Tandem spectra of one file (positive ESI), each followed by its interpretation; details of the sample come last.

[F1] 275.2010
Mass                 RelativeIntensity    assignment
81.070               143                  C6H9+
91.054               407                  C7H7+
93.070               127                  C7H9+
95.086               189                  C7H11+
105.070              276                  C8H9+
107.086              106                  C8H11+
117.070              104                  C9H9+
119.086              278                  C9H11+
121.101              106                  C9H13+
131.086              148                  C10H11+
133.101              243                  C10H13+
145.101              136                  C11H13+
147.117              192                  C11H15+
159.117              115                  C12H15+
161.133              158                  C12H17+
169.101              120
173.133              297                  C13H17+
183.117              137
201.127              91                   C14H17O+
239.180              133                  C18H23+
257.190              192                  C18H25O+
275.201              1000                 C18H27O2+ (precursor)
Result: The ion is C18H27O2+. Likely class: Fatty Acyls. RT 4.5 min.

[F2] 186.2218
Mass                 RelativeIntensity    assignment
79.021               27
83.085               24
84.960               263
85.101               878                  C6H13+
85.963               46
99.117               68                   C7H15+
102.970              69
113.133              46                   C8H17+
116.997              32
119.902              22
135.007              28
143.998              32
145.001              30
162.008              27
163.002              52
163.115              67
186.222              1000                 C12H28N+ (precursor)
Result: The ion is C12H28N+. Likely class: Organonitrogen compounds. RT 3.4 min.

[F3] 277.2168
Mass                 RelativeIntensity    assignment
79.054               280                  C6H7+
81.070               312                  C6H9+
91.054               199                  C7H7+
93.070               543                  C7H9+
95.086               211                  C7H11+
105.070              239                  C8H9+
107.086              280                  C8H11+
109.101              144                  C8H13+
119.086              284                  C9H11+
121.101              270                  C9H13+
133.101              321                  C10H13+
135.117              175                  C10H15+
147.117              285                  C11H15+
149.132              151                  C11H17+
161.097              110                  C11H13O+
161.133              148                  C12H17+
175.112              147                  C12H15O+
175.148              115                  C13H19+
193.123              172                  C12H17O2+
207.138              164                  C13H19O2+
259.206              157                  C18H27O+
277.216              1000                 C18H29O2+ (precursor)
Result: The ion is C18H29O2+. RT 4.9 min.

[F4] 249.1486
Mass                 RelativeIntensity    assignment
84.960               64
93.070               33                   C7H9+
105.070              33                   C8H9+
107.086              122                  C8H11+
109.065              36                   C7H9O+
109.102              42                   C8H13+
111.044              66                   C6H7O2+
121.101              131                  C9H13+
123.044              62                   C7H7O2+
125.986              36
133.101              42                   C10H13+
137.060              537                  C8H9O2+
143.996              49
147.117              37                   C11H15+
151.075              332                  C9H11O2+
157.101              39                   C12H13+
185.132              45                   C14H17+
189.091              209                  C12H13O2+
203.143              54                   C14H19O+
219.059              32
231.138              382                  C15H19O2+
249.148              1000                 C15H21O3+ (precursor)
Result: The ion is C15H21O3+. RT 3.7 min.

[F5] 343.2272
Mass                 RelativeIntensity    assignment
81.070               35
85.065               37
93.070               58                   C7H9+
95.049               158                  C6H7O+
97.065               21
105.034              32
105.070              22
107.086              39
109.101              1000                 C8H13+
117.070              51                   C9H9+
119.086              26
121.101              31
127.112              99                   C8H15O+
135.081              89                   C9H11O+
145.101              49                   C11H13+
163.076              40                   C10H11O2+
163.112              21
169.101              72                   C13H13+
173.096              25
221.154              51                   C14H21O2+
273.185              117                  C18H25O2+
343.226              39                   C22H31O3+ (precursor)
Result: The ion is C22H31O3+. RT 4.9 min.

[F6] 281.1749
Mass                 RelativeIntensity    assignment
82.945               151
95.049               149                  C6H7O+
101.060              297                  C5H9O2+
119.086              153                  C9H11+
123.080              175                  C8H11O+
125.060              155                  C7H9O2+
127.039              170                  C6H7O3+
135.080              152                  C9H11O+
147.081              277                  C10H11O+
149.096              214                  C10H13O+
151.075              886                  C9H11O2+
165.091              188                  C10H13O2+
175.076              290
181.086              275                  C10H13O3+
189.128              539                  C13H17O+
193.086              885                  C11H13O3+
207.102              330                  C12H15O3+
213.128              588                  C15H17O+
231.138              346                  C15H19O2+
249.148              688                  C15H21O3+
263.165              304                  C16H23O3+
281.174              1000                 C16H25O4+ (precursor)
Result: The ion is C16H25O4+. RT 3.4 min.

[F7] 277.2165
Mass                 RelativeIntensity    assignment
79.054               464                  C6H7+
81.070               472                  C6H9+
91.054               239                  C7H7+
93.070               997                  C7H9+
95.086               368                  C7H11+
105.070              317                  C8H9+
107.086              558                  C8H11+
109.101              189                  C8H13+
119.086              289                  C9H11+
121.101              520                  C9H13+
131.085              150                  C10H11+
133.101              266                  C10H13+
135.117              526                  C10H15+
145.101              130                  C11H13+
147.117              269                  C11H15+
149.132              303                  C11H17+
161.133              199                  C12H17+
163.148              175                  C12H19+
171.116              134
175.148              135                  C13H19+
207.138              123                  C13H19O2+
277.216              1000                 C18H29O2+ (precursor)
Result: The ion is C18H29O2+. RT 4.8 min.

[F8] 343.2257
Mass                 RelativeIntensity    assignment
81.070               47                   C6H9+
93.070               109                  C7H9+
95.049               105                  C6H7O+
95.086               54                   C7H11+
97.065               37                   C6H9O+
105.034              92                   C7H5O+
105.070              57                   C8H9+
107.086              57                   C8H11+
109.101              79                   C8H13+
119.086              79                   C9H11+
121.029              70
121.101              55                   C9H13+
133.101              52                   C10H13+
137.096              45                   C9H13O+
145.101              86                   C11H13+
157.102              53                   C12H13+
159.117              48                   C12H15+
161.097              44                   C11H13O+
163.075              140                  C10H11O2+
171.117              42                   C13H15+
173.132              61                   C13H17+
343.225              1000                 C20H32NaO3+ (precursor)
Result: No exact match. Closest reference: FA 20:3 ([M+Na]+ 329.2451), shifted by +13.9793 (+O -H2). Formula C20H32O3, [M+Na]+. The formula is firmer than the structure. RT 4.5 min.

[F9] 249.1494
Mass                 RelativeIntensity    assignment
84.960               17
95.086               32                   C7H11+
105.070              18                   C8H9+
107.086              18                   C8H11+
113.023              86                   C5H5O3+
119.086              20                   C9H11+
121.101              78                   C9H13+
123.117              50                   C9H15+
137.060              19                   C8H9O2+
143.996              18
147.117              102                  C11H15+
153.055              19                   C8H9O3+
161.133              32                   C12H17+
165.128              20                   C11H17O+
171.117              19                   C13H15+
175.059              19
179.071              99                   C10H11O3+
189.127              48                   C13H17O+
193.086              27                   C11H13O3+
207.138              339                  C13H19O2+
231.139              60                   C15H19O2+
249.149              1000                 C15H21O3+ (precursor)
Result: The ion is C15H21O3+. RT 4.1 min.

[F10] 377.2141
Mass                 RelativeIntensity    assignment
163.073              345                  C6H7N6+
177.089              1000                 C7H9N6+
207.099              730                  C8H11N6O+
239.125              91
253.141              43
269.136              126
283.152              189                  C11H19N6O3+
301.163              30                   C11H21N6O4+
Result: C14H28N6O6, [M+H]+, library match (level 2). SMILES COCN(CO)c1nc(N(COC)COC)nc(N(COC)COC)n1. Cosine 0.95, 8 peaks. RT 3.4 min.

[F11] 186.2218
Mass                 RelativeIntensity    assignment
84.960               484
85.101               1000                 C6H13+
85.963               71
99.117               98                   C7H15+
102.970              72
113.133              51                   C8H17+
116.997              44
120.981              35
123.117              30
124.120              66
125.880              28
135.008              92
143.997              45
163.003              104
186.222              417                  C12H28N+ (precursor)
Result: The ion is C12H28N+. Likely class: Organonitrogen compounds. RT 3.6 min.

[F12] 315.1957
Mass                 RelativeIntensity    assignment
81.070               41                   C6H9+
91.905               53
95.049               63                   C6H7O+
95.086               54                   C7H11+
105.034              169                  C7H5O+
105.070              52                   C8H9+
107.086              45                   C8H11+
109.065              49                   C7H9O+
109.101              54                   C8H13+
119.086              41                   C9H11+
121.101              53                   C9H13+
133.065              42                   C9H9O+
143.085              40
145.102              43                   C11H13+
147.081              48                   C10H11O+
149.060              1000                 C9H9O2+
149.096              105                  C10H13O+
159.080              62                   C11H11O+
163.111              47                   C11H15O+
255.175              76                   C18H23O+
297.184              50                   C20H25O2+
315.194              185                  C20H27O3+ (precursor)
Result: The ion is C20H27O3+. RT 4.5 min.

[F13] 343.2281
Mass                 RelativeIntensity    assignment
81.070               242                  C6H9+
93.070               434                  C7H9+
95.049               336                  C6H7O+
95.086               439                  C7H11+
97.065               159                  C6H9O+
105.070              438                  C8H9+
107.086              380                  C8H11+
117.070              290                  C9H9+
119.086              276                  C9H11+
121.101              186                  C9H13+
133.101              199                  C10H13+
135.080              207                  C9H11O+
135.117              153                  C10H15+
145.101              825                  C11H13+
151.076              424                  C9H11O2+
157.102              143                  C12H13+
159.117              145                  C12H15+
163.076              220                  C10H11O2+
163.112              591                  C11H15O+
165.091              228                  C10H13O2+
221.154              225                  C14H21O2+
343.226              1000                 C22H31O3+ (precursor)
Result: The ion is C22H31O3+. RT 4.7 min.

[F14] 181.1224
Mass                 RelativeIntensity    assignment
79.054               15                   C6H7+
81.070               32                   C6H9+
93.070               41                   C7H9+
95.086               58                   C7H11+
97.991               24
107.086              104                  C8H11+
109.101              16                   C8H13+
111.968              42
116.002              14
116.972              13
121.101              86                   C9H13+
123.080              78                   C8H11O+
125.060              27                   C7H9O2+
129.979              17
135.117              207                  C10H15+
139.076              38                   C8H11O2+
140.068              107
145.101              43                   C11H13+
153.127              14                   C10H17O+
157.974              13
163.112              206                  C11H15O+
181.122              1000                 C11H17O2+ (precursor)
Result: The ion is C11H17O2+. Likely class: Benzofurans. Possibly formed in the source. RT 3.6 min.

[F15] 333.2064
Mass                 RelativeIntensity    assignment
105.070              59                   C8H9+
107.086              87                   C8H11+
109.065              136                  C7H9O+
119.086              68                   C9H11+
121.101              102                  C9H13+
125.096              61                   C8H13O+
127.039              48                   C6H7O3+
133.101              52                   C10H13+
135.080              57                   C9H11O+
143.086              42                   C11H11+
149.096              1000                 C10H13O+
157.101              93                   C12H13+
171.117              65                   C13H15+
173.133              57                   C13H17+
189.128              104                  C13H17O+
197.133              119                  C15H17+
199.112              44                   C14H15O+
211.148              65                   C16H19+
212.156              50
213.164              53                   C16H21+
215.143              68                   C15H19O+
255.175              206                  C18H23O+
Result: The ion is C20H29O4+. RT 4.3 min.

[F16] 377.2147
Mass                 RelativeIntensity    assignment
96.980               39
109.102              37
163.073              423                  C6H7N6+
177.089              1000                 C7H9N6+
207.099              848                  C8H11N6O+
225.074              36
239.126              125
253.140              83                   C9H21N2O6+
253.928              43
269.136              256
283.152              273                  C11H19N6O3+
301.162              53                   C11H21N6O4+
348.214              84
Result: [M+H]+ of C14H28N6O6; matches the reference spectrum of COCN(CO)c1nc(N(COC)COC)nc(N(COC)COC)n1. Isomers are not excluded. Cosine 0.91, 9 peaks. RT 3.6 min.

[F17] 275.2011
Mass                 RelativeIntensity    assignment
81.070               238                  C6H9+
93.070               277                  C7H9+
95.086               238                  C7H11+
105.070              320                  C8H9+
107.086              406                  C8H11+
109.065              506                  C7H9O+
111.081              294                  C7H11O+
119.085              332                  C9H11+
121.101              394                  C9H13+
123.117              264                  C9H15+
131.086              351                  C10H11+
133.101              412                  C10H13+
135.081              631                  C9H11O+
145.101              429                  C11H13+
157.101              449                  C12H13+
159.117              537                  C12H15+
173.133              1000                 C13H17+
183.117              269
191.144              296                  C13H19O+
199.149              345                  C15H19+
257.190              361                  C18H25O+
275.200              358                  C18H27O2+ (precursor)
Result: The ion is C18H27O2+. Likely class: Prenol lipids. RT 4.4 min.

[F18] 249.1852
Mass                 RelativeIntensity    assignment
79.054               633                  C6H7+
81.070               295                  C6H9+
83.086               133                  C6H11+
91.054               265                  C7H7+
93.070               1000                 C7H9+
95.086               367                  C7H11+
105.070              260                  C8H9+
107.086              694                  C8H11+
109.101              134                  C8H13+
119.086              311                  C9H11+
121.101              764                  C9H13+
131.085              106                  C10H11+
133.101              357                  C10H13+
135.117              507                  C10H15+
145.102              104                  C11H13+
147.117              361                  C11H15+
149.133              114                  C11H17+
157.101              107
171.117              105                  C13H15+
189.164              120
213.164              103                  C16H21+
249.185              688                  C16H25O2+ (precursor)
Result: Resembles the [M+H-H2O]+ spectrum of FA 18:3;O (m/z 277.2162); the precursor differs by -C2H4. That gives C16H25O2+. The formula is firmer than the structure. RT 4.3 min.

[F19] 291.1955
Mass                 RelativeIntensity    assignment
79.055               62                   C6H7+
81.070               95                   C6H9+
91.054               65                   C7H7+
93.070               73                   C7H9+
95.086               102                  C7H11+
97.101               57
105.070              112                  C8H9+
107.086              76                   C8H11+
117.070              60                   C9H9+
119.086              122                  C9H11+
121.101              63
131.086              97                   C10H11+
133.101              62                   C10H13+
145.101              85                   C11H13+
147.081              78                   C10H11O+
147.117              62                   C11H15+
157.101              58                   C12H13+
171.117              59                   C13H15+
175.112              118                  C12H15O+
255.173              62
273.185              232                  C18H25O2+
291.195              1000                 C18H27O3+ (precursor)
Result: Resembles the [M+H-H2O]+ spectrum of Prostaglandin A1 (CCCCCC(O)C=CC1C=CC(=O)C1CCCCCCC(=O)O, m/z 319.2268); the precursor differs by -C2H4. Ion formula C18H27O3+. The scaffold is a hypothesis. RT 4.5 min.

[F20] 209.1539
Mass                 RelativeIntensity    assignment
84.960               257
85.963               48
93.070               31
95.086               46                   C7H11+
102.970              51
105.070              28
107.086              57                   C8H11+
109.065              1000                 C7H9O+
109.101              189                  C8H13+
121.101              38
123.081              85                   C8H11O+
125.986              31
131.086              78                   C10H11+
133.101              36
135.081              345                  C9H11O+
143.997              64
145.001              42
149.096              42                   C10H13O+
153.091              46                   C9H13O2+
173.133              120                  C13H17+
191.143              314                  C13H19O+
209.154              107                  C13H21O2+ (precursor)
Result: The ion is C13H21O2+. RT 3.4 min.

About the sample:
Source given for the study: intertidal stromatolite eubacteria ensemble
MS platform: Q Exactive
Preparation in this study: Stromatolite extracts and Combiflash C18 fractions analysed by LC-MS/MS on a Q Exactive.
This injection: setting: intertidal pool
Title: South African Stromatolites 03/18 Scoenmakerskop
